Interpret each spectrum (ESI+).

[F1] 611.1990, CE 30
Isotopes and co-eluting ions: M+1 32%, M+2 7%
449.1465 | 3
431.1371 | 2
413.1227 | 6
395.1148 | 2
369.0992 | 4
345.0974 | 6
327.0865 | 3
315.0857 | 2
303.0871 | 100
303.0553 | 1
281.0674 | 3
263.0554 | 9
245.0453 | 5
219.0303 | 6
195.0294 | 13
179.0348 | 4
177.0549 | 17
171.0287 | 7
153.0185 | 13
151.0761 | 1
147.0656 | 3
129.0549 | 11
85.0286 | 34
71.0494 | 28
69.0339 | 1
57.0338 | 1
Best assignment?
[M+H]+ of C28H34O15: Neohesperidin, COc1ccc(C2CC(=O)c3c(O)cc(OC4OC(CO)C(O)C(O)C4OC4OC(C)C(O)C(O)C4O)cc3O2)cc1O, or an isomer much like it. Likely class: Flavonoids. Estimated probability 1.00. Retention time: 340 s.
Chance of each structure for C28H34O15 [M+H]+: Hesperidin, COc1ccc(C2CC(=O)c3c(O)cc(OC4OC(COC5OC(C)C(O)C(O)C5O)C(O)C(O)C4O)cc3O2)cc1O: 30%; Neohesperidin, COc1ccc(C2CC(=O)c3c(O)cc(OC4OC(CO)C(O)C(O)C4OC4OC(C)C(O)C(O)C4O)cc3O2)cc1O: 18%; Clematin, COc1cc(C2CC(=O)c3c(O)cc(OC4OC(COC5OC(C)C(O)C(O)C5O)C(O)C(O)C4O)cc3O2)ccc1O: 4%; not listed: 48%
Annotated peaks: 71.0494 C4H7O+; 85.0286 C4H5O2+; 129.0549 C6H9O3+; 153.0185 C7H5O4+; 171.0287 C7H7O5+; 177.0549 C10H9O3+; 195.0294 C9H7O5+; 219.0303 C11H7O5+; 245.0453 C13H9O5+; 263.0554 C13H11O6+; 303.0871 C16H15O6+; 345.0974 C18H17O7+

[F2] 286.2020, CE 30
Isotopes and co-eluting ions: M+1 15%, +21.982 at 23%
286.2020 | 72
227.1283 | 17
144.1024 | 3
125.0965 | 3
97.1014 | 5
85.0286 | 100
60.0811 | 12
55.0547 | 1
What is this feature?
Ion formula C15H28NO4+; adduct and structure open. Estimated probability 1.00. Retention time: 299 s.
Annotated peaks: 60.0811 C3H10N+; 85.0286 C4H5O2+; 97.1014 C7H13+ (loss of C8H15NO4); 227.1283 C12H19O4+ (loss of C3H9N); 286.2020 C15H28NO4+ precursor

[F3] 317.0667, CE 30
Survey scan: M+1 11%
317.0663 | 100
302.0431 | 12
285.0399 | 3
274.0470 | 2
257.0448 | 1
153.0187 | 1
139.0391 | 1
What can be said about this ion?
Ion formula C16H13O7+; adduct and structure open. Estimated probability 1.00. Retention time: 282 s.
Annotated peaks: 139.0391 C7H7O3+ (loss of C9H6O4); 153.0187 C7H5O4+ (loss of C9H8O3); 257.0448 C14H9O5+ (loss of C2H4O2); 274.0470 C14H10O6+•; 285.0399 C15H9O6+ (loss of CH4O); 302.0431 C15H10O7+•; 317.0663 C16H13O7+ precursor

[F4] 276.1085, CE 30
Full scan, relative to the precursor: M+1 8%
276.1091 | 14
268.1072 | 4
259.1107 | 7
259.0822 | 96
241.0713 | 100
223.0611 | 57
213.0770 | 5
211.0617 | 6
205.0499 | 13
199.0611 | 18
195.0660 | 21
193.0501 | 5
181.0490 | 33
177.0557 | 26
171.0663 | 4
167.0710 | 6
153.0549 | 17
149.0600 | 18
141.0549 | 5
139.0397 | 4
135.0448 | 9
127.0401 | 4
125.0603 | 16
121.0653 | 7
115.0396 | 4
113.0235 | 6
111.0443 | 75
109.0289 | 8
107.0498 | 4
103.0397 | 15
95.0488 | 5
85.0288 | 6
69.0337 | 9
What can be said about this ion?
Ion formula C11H18NO7+; adduct and structure open. Estimated probability 1.00. Retention time: 302 s.
Annotated peaks: 69.0337 C4H5O+; 85.0288 C4H5O2+ (loss of C7H13NO5); 95.0488 C6H7O+ (loss of C5H11NO6); 103.0397 C4H7O3+ (loss of C7H11NO4); 107.0498 C7H7O+ (loss of C4H11NO6); 109.0289 C6H5O2+ (loss of C5H13NO5); 111.0443 C6H7O2+ (loss of C5H11NO5); 113.0235 C5H5O3+ (loss of C6H13NO4); 121.0653 C8H9O+ (loss of C3H9NO6); 125.0603 C7H9O2+ (loss of C4H9NO5); 135.0448 C8H7O2+ (loss of C3H11NO5); 139.0397 C7H7O3+ (loss of C4H11NO4); 141.0549 C7H9O3+ (loss of C4H9NO4); 149.0600 C9H9O2+ (loss of C2H9NO5); 153.0549 C8H9O3+ (loss of C3H9NO4); 167.0710 C9H11O3+ (loss of C2H7NO4); 171.0663 C8H11O4+ (loss of C3H7NO3); 177.0557 C10H9O3+ (loss of CH9NO4); 181.0490 C9H9O4+ (loss of C2H9NO3); 193.0501 C10H9O4+ (loss of CH9NO3); 195.0660 C10H11O4+ (loss of CH7NO3); 199.0611 C9H11O5+ (loss of C2H7NO2); 205.0499 C11H9O4+ (loss of H9NO3); 213.0770 C10H13O5+ (loss of CH5NO2); 223.0611 C11H11O5+ (loss of 2 H2O + NH3); 241.0713 C11H13O6+ (loss of H2O + NH3); 259.0822 C11H15O7+ (loss of NH3); 276.1091 C11H18NO7+ precursor

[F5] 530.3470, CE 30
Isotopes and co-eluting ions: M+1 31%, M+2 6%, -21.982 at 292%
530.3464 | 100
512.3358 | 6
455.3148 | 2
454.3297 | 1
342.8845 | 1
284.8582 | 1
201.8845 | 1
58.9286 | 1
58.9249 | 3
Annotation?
Likely formula C29H49NO6 ([M+Na]+, ion C29H49NNaO6+). Estimated probability 0.98. Retention time: 311 s.
Annotated peaks: 454.3297 C27H45NNaO3+ (loss of C2H4O3); 455.3148 C27H44NaO4+ (loss of C2H5NO2); 512.3358 C29H47NNaO5+ (loss of H2O); 530.3464 C29H49NNaO6+ precursor

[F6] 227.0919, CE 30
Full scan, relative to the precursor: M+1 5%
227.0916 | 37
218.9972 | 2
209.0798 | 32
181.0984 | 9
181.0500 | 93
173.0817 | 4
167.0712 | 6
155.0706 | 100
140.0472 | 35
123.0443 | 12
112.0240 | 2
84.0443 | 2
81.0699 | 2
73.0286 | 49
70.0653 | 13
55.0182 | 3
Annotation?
Level 4: C11H15O5+. Retention time: 287 s.
Annotated peaks: 73.0286 C3H5O2+ (loss of C8H10O3); 123.0443 C7H7O2+ (loss of C4H8O3); 140.0472 C7H8O3+•; 155.0706 C8H11O3+ (loss of C3H4O2); 167.0712 C9H11O3+ (loss of C2H4O2); 181.0500 C9H9O4+ (loss of C2H6O); 227.0916 C11H15O5+ precursor

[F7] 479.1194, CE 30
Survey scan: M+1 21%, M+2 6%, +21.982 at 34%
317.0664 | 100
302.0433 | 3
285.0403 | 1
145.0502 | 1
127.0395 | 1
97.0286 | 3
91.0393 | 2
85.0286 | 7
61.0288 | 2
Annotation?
C22H22O12, seen as [M+H]+. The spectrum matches Isorhamnetin-3-O-glucoside, OCC1OC(Oc2c(-c3ccc(O)c(OC)c3)oc3cc(O)cc(O)c3c2=O)C(O)C(O)C1O (MSI level 2). Alternative with the same formula: Rhamnetin 3-galactoside (COc1cc(O)c2c(=O)c(OC3OC(CO)C(O)C(O)C3O)c(-c3ccc(O)c(O)c3)oc2c1). Retention time: 283 s.
Annotated peaks: 85.0286 C4H5O2+; 97.0286 C5H5O2+; 127.0395 C6H7O3+; 145.0502 C6H9O4+; 317.0664 C16H13O7+ (loss of C6H10O5)

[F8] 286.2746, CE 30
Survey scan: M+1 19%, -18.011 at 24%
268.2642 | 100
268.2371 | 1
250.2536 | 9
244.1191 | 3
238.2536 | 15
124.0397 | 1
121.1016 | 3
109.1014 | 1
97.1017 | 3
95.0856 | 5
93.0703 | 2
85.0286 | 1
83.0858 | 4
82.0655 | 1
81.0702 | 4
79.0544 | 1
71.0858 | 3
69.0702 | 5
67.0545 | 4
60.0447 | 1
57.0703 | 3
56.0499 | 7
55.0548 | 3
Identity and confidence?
Ion formula C17H36NO2+; adduct and structure open. Likely class: Organooxygen compounds. Estimated probability 1.00. Retention time: 288 s.
Annotated peaks: 56.0499 C3H6N+; 69.0702 C5H9+; 95.0856 C7H11+ (loss of C10H25NO2); 238.2536 C16H32N+ (loss of CH4O2); 250.2536 C17H32N+ (loss of 2 H2O); 268.2642 C17H34NO+ (loss of H2O)

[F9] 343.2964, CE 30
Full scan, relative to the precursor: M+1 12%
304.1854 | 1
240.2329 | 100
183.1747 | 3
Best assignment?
Ion formula C19H39N2O3+; adduct and structure open. Estimated probability 1.00. Retention time: 309 s.
Annotated peaks: 240.2329 C15H30NO+ (loss of C4H9NO2)

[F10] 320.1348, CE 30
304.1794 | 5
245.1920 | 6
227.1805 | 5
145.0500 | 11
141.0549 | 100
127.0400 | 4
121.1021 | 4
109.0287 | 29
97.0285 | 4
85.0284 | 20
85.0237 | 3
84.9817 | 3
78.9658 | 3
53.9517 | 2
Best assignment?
Likely formula C13H18O8 ([M+NH4]+, ion C13H22NO8+). Estimated probability 0.96. Retention time: 303 s.
Chance of each structure for C13H18O8 [M+NH4]+: Methoxybenzenediol + O-Hex, COc1cc(O)ccc1OC1OC(CO)C(O)C(O)C1O: 26%; COc1cc(O)cc(OC2OC(CO)C(O)C(O)C2O)c1: 13%; Tachioside, COc1cc(OC2OC(CO)C(O)C(O)C2O)ccc1O: 12%; COc1ccc(O)c(OC2OC(CO)C(O)C(O)C2O)c1: 7%; COc1c(O)cccc1OC1OC(CO)C(O)C(O)C1O: 6%; not listed: 36%
Annotated peaks: 85.0284 C4H5O2+; 97.0285 C5H5O2+; 109.0287 C6H5O2+; 141.0549 C7H9O3+ (loss of C6H13NO5); 145.0500 C6H9O4+ (loss of C7H13NO4)

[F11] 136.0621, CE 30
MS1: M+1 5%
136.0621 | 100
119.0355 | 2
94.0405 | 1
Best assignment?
Ion formula C5H6N5+; adduct and structure open. Estimated probability 1.00. Retention time: 290 s.
Annotated peaks: 94.0405 C4H4N3+ (loss of CH2N2); 119.0355 C5H3N4+ (loss of NH3); 136.0621 C5H6N5+ precursor

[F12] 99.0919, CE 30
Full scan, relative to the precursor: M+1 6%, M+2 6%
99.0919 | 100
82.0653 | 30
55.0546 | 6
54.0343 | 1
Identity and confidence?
Ion formula C5H11N2+; adduct and structure open. Likely class: Organonitrogen compounds. Estimated probability 1.00. Retention time: 312 s.
Chance of each structure for C5H10N2 [M+H]+: 5-aminopentanenitrile, N#CCCCCN: 44%; not listed: 56%
Annotated peaks: 55.0546 C4H7+ (loss of CH4N2); 82.0653 C5H8N+ (loss of NH3); 99.0919 C5H11N2+ precursor

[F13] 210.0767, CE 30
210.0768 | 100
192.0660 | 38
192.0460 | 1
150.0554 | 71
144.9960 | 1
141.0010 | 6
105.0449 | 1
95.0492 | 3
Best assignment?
Best ion formula, uncertain: C10H12NO4+. Estimated probability 0.64. Retention time: 307 s.
Annotated peaks: 95.0492 C6H7O+ (loss of C4H5NO3); 150.0554 C8H8NO2+ (loss of C2H4O2); 192.0660 C10H10NO3+ (loss of H2O); 210.0768 C10H12NO4+ precursor

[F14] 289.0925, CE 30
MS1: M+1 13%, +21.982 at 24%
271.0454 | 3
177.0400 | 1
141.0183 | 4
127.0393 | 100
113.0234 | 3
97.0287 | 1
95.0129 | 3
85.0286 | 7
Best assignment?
Ion formula C12H17O8+; adduct and structure open. Estimated probability 1.00. Retention time: 283 s.
Annotated peaks: 85.0286 C4H5O2+; 127.0393 C6H7O3+ (loss of C6H10O5); 141.0183 C6H5O4+ (loss of C6H12O4)

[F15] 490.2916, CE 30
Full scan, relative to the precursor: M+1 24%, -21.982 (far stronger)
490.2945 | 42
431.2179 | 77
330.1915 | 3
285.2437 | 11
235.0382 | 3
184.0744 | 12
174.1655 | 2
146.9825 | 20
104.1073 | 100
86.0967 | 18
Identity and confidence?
LPC 14:0, C22H46NO7P, [M+Na]+ (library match). Branching and the place of the chain on the backbone are not determined. Retention time: 343 s.
Annotated peaks: 86.0967 C5H12N+; 104.1073 C5H14NO+; 146.9825 C2H5NaO4P+; 285.2437 C17H33O3+; 431.2179 C19H37NaO7P+ (loss of C3H9N); 490.2945 C22H46NNaO7P+ precursor

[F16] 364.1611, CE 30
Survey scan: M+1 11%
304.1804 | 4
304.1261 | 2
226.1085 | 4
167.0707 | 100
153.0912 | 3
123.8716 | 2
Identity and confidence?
Ion formula C15H26NO9+; adduct and structure open. Estimated probability 0.95. Retention time: 313 s.
Annotated peaks: 167.0707 C9H11O3+ (loss of C6H15NO6); 226.1085 C11H16NO4+ (loss of C4H10O5)

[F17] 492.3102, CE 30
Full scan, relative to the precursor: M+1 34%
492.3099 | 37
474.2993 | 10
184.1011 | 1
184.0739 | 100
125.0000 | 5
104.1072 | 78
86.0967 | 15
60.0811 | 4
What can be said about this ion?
lysophosphatidylcholine; LPC 16:2; C24H46NO7P; [M+H]+. Retention time: 340 s.
Annotated peaks: 60.0811 C3H10N+; 86.0967 C5H12N+; 104.1072 C5H14NO+; 125.0000 C2H6O4P+; 184.0739 C5H15NO4P+; 474.2993 C24H45NO6P+ (loss of H2O); 492.3099 C24H47NO7P+ precursor

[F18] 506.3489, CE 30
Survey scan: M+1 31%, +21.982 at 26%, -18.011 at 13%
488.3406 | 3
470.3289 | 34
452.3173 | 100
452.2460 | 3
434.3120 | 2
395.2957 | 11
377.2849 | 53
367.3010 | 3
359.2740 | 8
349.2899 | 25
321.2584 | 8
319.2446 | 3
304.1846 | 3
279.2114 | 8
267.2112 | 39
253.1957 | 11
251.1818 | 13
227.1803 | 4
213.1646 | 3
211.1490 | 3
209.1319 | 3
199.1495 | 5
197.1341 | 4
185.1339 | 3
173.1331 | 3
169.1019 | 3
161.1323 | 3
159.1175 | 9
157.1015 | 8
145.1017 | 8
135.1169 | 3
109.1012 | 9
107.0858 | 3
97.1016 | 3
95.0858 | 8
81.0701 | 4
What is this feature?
Likely formula C29H47NO6 ([M+H]+, ion C29H48NO6+). Likely class: Steroids and steroid derivatives. Estimated probability 0.88. Retention time: 326 s.
Annotated peaks: 95.0858 C7H11+; 109.1012 C8H13+; 145.1017 C11H13+; 157.1015 C12H13+; 159.1175 C12H15+; 199.1495 C15H19+; 253.1957 C19H25+; 267.2112 C20H27+; 349.2899 C26H37+ (loss of C3H11NO6); 359.2740 C27H35+ (loss of C2H13NO6); 377.2849 C27H37O+ (loss of C2H11NO5); 395.2957 C27H39O2+ (loss of C2H9NO4); 452.3173 C29H42NO3+ (loss of 3 H2O); 470.3289 C29H44NO4+ (loss of 2 H2O)

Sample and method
Organism or sample type: Homo sapiens
MS platform: Thermo Q Exactive Plus Orbitrap
Sample metadata: time: time point 5; method: HILIC, positive mode; material: jejunum lumen supernatant; factor: Time point 5
Dataset: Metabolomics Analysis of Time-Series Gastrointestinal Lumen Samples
